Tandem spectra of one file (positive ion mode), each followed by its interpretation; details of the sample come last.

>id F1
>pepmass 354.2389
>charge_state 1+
167.1544  100 "C10H19N2+ (C8H13NO4 lost)"
168.1577  6
195.1493  72 "C11H19N2O+ (C7H13NO3 lost)"
196.1527  5
201.1235  11 "C9H17N2O3+ (C9H15NO lost)"
223.1443  85 "C12H19N2O2+ (C6H13NO2 lost)"
224.1479  8
257.1862  36 "C13H25N2O3+ (C5H7NO lost)"
354.2390  30 "precursor"
$$$$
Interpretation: Ion C18H32N3O4+, likely [M+H]+ of C18H31N3O4; structure open. tR 185 s.

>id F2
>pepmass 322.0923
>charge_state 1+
107.0493  82 "C7H7O+"
113.0234  20 "C5H5O3+"
119.0493  19 "C8H7O+"
123.0442  36 "C7H7O2+ (C8H9NO5 lost)"
135.0680  18 "C8H9NO+•"
136.0758  40
147.0442  27 "C9H7O2+ (C6H9NO5 lost)"
165.0548  100 "C9H9O3+ (C6H7NO4 lost)"
170.0450  27 "C7H8NO4+ (C8H8O3 lost)"
182.0814  27 "C9H12NO3+ (C6H4O4 lost)"
186.0915  17 "C12H12NO+ (C3H4O6 lost)"
198.0399  12 "C8H8NO5+ (C7H8O2 lost)"
202.0864  10 "C12H12NO2+ (C3H4O5 lost)"
212.0708  21 "C13H10NO2+ (C2H6O5 lost)"
214.0865  58 "C13H12NO2+ (C2H4O5 lost)"
216.0506  14 "C8H10NO6+ (C7H6O lost)"
230.0815  99 "C13H12NO3+ (C2H4O4 lost)"
231.0850  8
248.0920  35 "C13H14NO4+ (C2H2O3 lost)"
258.0764  48 "C14H12NO4+ (CH2O2 + H2O lost)"
276.0870  84 "C14H14NO5+ (CH2O2 lost)"
322.0923  8 "precursor"
$$$$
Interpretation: Ion formula C15H16NO7+; adduct and structure open. tR 183 s.

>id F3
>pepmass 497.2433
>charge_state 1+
104.0529  100 "C4H10NS+"
166.0864  23 "C9H12NO2+"
173.1286  97 "C8H17N2O2+"
174.1319  5
201.1235  87 "C9H17N2O3+"
202.1269  5
249.1236  8 "C13H17N2O3+"
287.1426  5
297.1270  66 "C14H21N2O3S+"
298.1303  7
$$$$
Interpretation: Ion C23H37N4O6S+, likely [M+H]+ of C23H36N4O6S; structure open. tR 183 s.

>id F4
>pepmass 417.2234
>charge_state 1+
115.0391  5 "C5H7O3+"
138.0914  4 "C8H12NO+"
166.0864  4 "C9H12NO2+"
171.0653  8 "C8H11O4+"
184.0970  5 "C9H14NO3+"
189.0759  52 "C8H13O5+"
212.0919  11 "C10H14NO4+"
229.1550  5 "C11H21N2O3+ (C8H12O5 lost)"
240.1232  11 "C12H18NO4+ (C7H15NO4 lost)"
268.1181  7 "C13H18NO5+ (C6H15NO3 lost)"
286.1287  29 "C13H20NO6+ (C6H13NO2 lost)"
325.1761  100 "C16H25N2O5+ (C3H8O3 lost)"
326.1794  10
399.2130  28 "C19H31N2O7+ (H2O lost)"
$$$$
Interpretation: Ion C19H33N2O8+, likely [M+H]+ of C19H32N2O8; structure open. tR 183 s.

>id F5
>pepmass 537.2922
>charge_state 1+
129.1024  6
132.1020  10 "C6H14NO2+"
136.0758  100
137.0791  5
215.1394  44 "C10H19N2O3+"
243.1342  68 "C11H19N2O4+"
244.1379  4
249.1601  6 "C14H21N2O2+"
278.1391  8 "C15H20NO4+"
295.1656  76 "C15H23N2O4+"
296.1693  8
406.1978  5 "C20H28N3O6+ (C6H13NO2 lost)"
$$$$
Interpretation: Ion C26H41N4O8+, likely [M+H]+ of C26H40N4O8; structure open. tR 182 s.

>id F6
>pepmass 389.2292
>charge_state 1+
102.0551  49 "C4H8NO2+"
120.0809  13
130.0500  27 "C5H8NO3+"
132.1021  14 "C6H14NO2+"
148.0606  62 "C5H10NO4+"
164.1071  16 "C10H14NO+"
194.1177  16 "C11H16NO2+ (C7H17NO5 lost)"
210.1126  17 "C11H16NO3+ (C7H17NO4 lost)"
212.1283  41 "C11H18NO3+ (C7H15NO4 lost)"
214.1076  32 "C10H16NO4+ (C8H17NO3 lost)"
229.1185  22 "C10H17N2O4+ (C8H16O3 lost)"
230.1391  12 "C11H20NO4+ (C7H13NO3 lost)"
241.0821  58
243.1343  22 "C11H19N2O4+ (C7H14O3 lost)"
258.1339  23 "C12H20NO5+ (C6H13NO2 lost)"
277.1914  10 "C16H25N2O2+ (C2H8O5 lost)"
311.1970  10 "C16H27N2O4+ (C2H6O3 lost)"
323.1969  100 "C17H27N2O4+ (CH6O3 lost)"
324.2006  15
325.2125  23 "C17H29N2O4+ (CH2O2 + H2O lost)"
353.2072  17 "C18H29N2O5+ (2 H2O lost)"
371.2180  27 "C18H31N2O6+ (H2O lost)"
$$$$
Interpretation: Ion C18H33N2O7+, likely [M+H]+ of C18H32N2O7; structure open. Class: Carboxylic acids and derivatives. tR 184 s.

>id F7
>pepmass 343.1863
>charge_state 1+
116.0707  7 "C5H10NO2+"
132.1020  4 "C6H14NO2+"
183.1494  100 "C10H19N2O+ (C6H8O5 lost)"
184.0970  59 "C9H14NO3+ (C7H13NO3 lost)"
184.1528  19
185.1650  10 "C10H21N2O+ (C6H6O5 lost)"
199.1806  28 "C11H23N2O+ (C5H4O5 lost)"
211.1443  37 "C11H19N2O2+ (C5H8O4 lost)"
212.0919  75 "C10H14NO4+ (C6H13NO2 lost)"
212.1479  8
227.1757  6 "C12H23N2O2+ (C4H4O4 lost)"
229.1549  10 "C11H21N2O3+ (C5H6O3 lost)"
231.1706  5 "C11H23N2O3+ (C5H4O3 lost)"
245.1862  12 "C12H25N2O3+ (C4H2O3 lost)"
325.1761  38 "C16H25N2O5+ (H2O lost)"
$$$$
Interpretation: Ion C16H27N2O6+, likely [M+H]+ of C16H26N2O6; structure open. tR 184 s.
Structure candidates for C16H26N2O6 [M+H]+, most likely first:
- CCC(C)C(NC(=O)C1CCCN1C(=O)CCCC(=O)O)C(=O)O (in silico): 7%
- CC(C)CC(NC(=O)C1CCCN1C(=O)CCCC(=O)O)C(=O)O (in silico): 5%
- none of these: 88%

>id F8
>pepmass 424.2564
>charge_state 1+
110.0715  29 "C5H8N3+"
120.0810  34
128.1072  10 "C7H14NO+"
129.1023  13
166.0613  8 "C7H8N3O2+"
166.0866  9 "C9H12NO2+"
189.0760  12 "C8H13O5+"
212.0920  8 "C10H14NO4+"
213.1237  41 "C10H17N2O3+"
213.1600  41 "C11H21N2O2+"
219.1608  46 "C12H19N4+"
231.1345  16 "C10H19N2O4+ (C10H15N3O lost)"
231.1604  8 "C13H19N4+ (C7H15NO5 lost)"
234.1240  16 "C12H16N3O2+ (C8H18N2O3 lost)"
247.1557  100 "C13H19N4O+ (C7H15NO4 lost)"
251.1508  13 "C12H19N4O2+ (C8H15NO3 lost)"
265.1661  10 "C13H21N4O2+ (C7H13NO3 lost)"
269.1612  56 "C12H21N4O3+ (C8H13NO2 lost)"
275.1506  53 "C14H19N4O2+ (C6H15NO3 lost)"
293.1615  25 "C14H21N4O3+ (C6H13NO2 lost)"
305.1502  12 "C16H21N2O4+ (C4H13N3O lost)"
406.2455  20 "C20H32N5O4+ (H2O lost)"
$$$$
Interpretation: Ion C20H34N5O5+, likely [M+H]+ of C20H33N5O5; structure open. tR 181 s.

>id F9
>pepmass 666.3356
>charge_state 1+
102.0551  5 "C4H8NO2+"
110.0714  6 "C5H8N3+"
120.0809  5
129.1023  9
132.1021  53 "C6H14NO2+"
136.0759  51
213.0871  8 "C9H13N2O4+"
213.1236  6 "C10H17N2O3+"
215.1392  4 "C10H19N2O3+"
229.1557  5 "C11H21N2O3+"
231.0978  8 "C9H15N2O5+"
241.0823  23 "C10H13N2O5+"
243.1344  33 "C11H19N2O4+"
249.1601  100 "C14H21N2O2+"
250.1639  7
259.0928  27 "C10H15N2O6+"
277.1551  57 "C15H21N2O3+"
278.1591  5
354.1658  7 "C16H24N3O6+"
372.1768  17 "C16H26N3O7+"
406.1979  16 "C20H28N3O6+"
535.2394  5 "C25H35N4O9+ (C6H13NO2 lost)"
$$$$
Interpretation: Ion C31H48N5O11+, likely [M+H]+ of C31H47N5O11; structure open. tR 181 s.

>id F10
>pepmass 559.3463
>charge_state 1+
129.1023  13
171.1130  16 "C8H15N2O2+"
173.1287  14 "C8H17N2O2+"
201.1236  18 "C9H17N2O3+"
228.1345  15 "C10H18N3O3+"
240.1348  18 "C11H18N3O3+"
244.0821  8 "C10H14NO6+"
245.1864  26 "C12H25N2O3+"
269.1612  29 "C12H21N4O3+"
270.1453  9 "C12H20N3O4+"
287.1718  27 "C12H23N4O4+"
296.1970  10 "C15H26N3O3+"
297.1563  100 "C13H21N4O4+"
298.1597  9
315.1668  74 "C13H23N4O5+"
353.2191  13 "C17H29N4O4+"
365.2188  9
382.2455  30 "C18H32N5O4+ (C7H15NO4 lost)"
383.2285  12 "C18H31N4O5+ (C7H16N2O3 lost)"
400.2560  42 "C18H34N5O5+ (C7H13NO3 lost)"
410.2405  32 "C19H32N5O5+ (C6H15NO3 lost)"
428.2510  17 "C19H34N5O6+ (C6H13NO2 lost)"
$$$$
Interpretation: Ion C25H47N6O8+, likely [M+H]+ of C25H46N6O8; structure open. tR 182 s.

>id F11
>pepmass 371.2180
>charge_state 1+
112.0758  44 "C6H10NO+"
116.0708  20 "C5H10NO2+"
128.1071  24 "C7H14NO+"
129.1024  11
140.0707  100 "C7H10NO2+"
141.0739  10
164.1072  37 "C10H14NO+"
166.0866  11 "C9H12NO2+"
167.0898  9
210.1127  21 "C11H16NO3+ (C7H15NO3 lost)"
211.0798  9
212.1284  16 "C11H18NO3+ (C7H13NO3 lost)"
213.1237  16 "C10H17N2O3+ (C8H14O3 lost)"
215.1393  9 "C10H19N2O3+ (C8H12O3 lost)"
225.1602  15 "C12H21N2O2+ (C6H10O4 lost)"
227.1757  53 "C12H23N2O2+ (C6H8O4 lost)"
228.1795  11
255.1706  15 "C13H23N2O3+ (C5H8O3 lost)"
277.1916  15 "C16H25N2O2+ (C2H6O4 lost)"
323.1970  95 "C17H27N2O4+ (CH4O2 lost)"
324.2006  11
353.2077  13 "C18H29N2O5+ (H2O lost)"
$$$$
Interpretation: Ion formula C18H31N2O6+; adduct and structure open. tR 184 s.

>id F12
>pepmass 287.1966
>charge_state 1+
120.0809  10
128.1071  100 "C7H14NO+ (C7H13NO3 lost)"
129.1104  4
132.1021  15 "C6H14NO2+ (C8H13NO2 lost)"
174.1127  7 "C8H16NO3+ (C6H11NO lost)"
199.1806  8 "C11H23N2O+ (C3H4O3 lost)"
241.1913  6 "C13H25N2O2+ (CH2O2 lost)"
245.1287  22
245.1863  29 "C12H25N2O3+ (C2H2O lost)"
246.1326  10
246.1898  9
287.1972  5 "precursor"
$$$$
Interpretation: Ion formula C14H27N2O4+; adduct and structure open. tR 180 s.

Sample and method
Acquired on: Q Exactive
Run type: medium control
Method: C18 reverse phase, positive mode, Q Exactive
Extract: methanol-water (1:1)
Data set: Populus trees 153 microbial isolates
Repository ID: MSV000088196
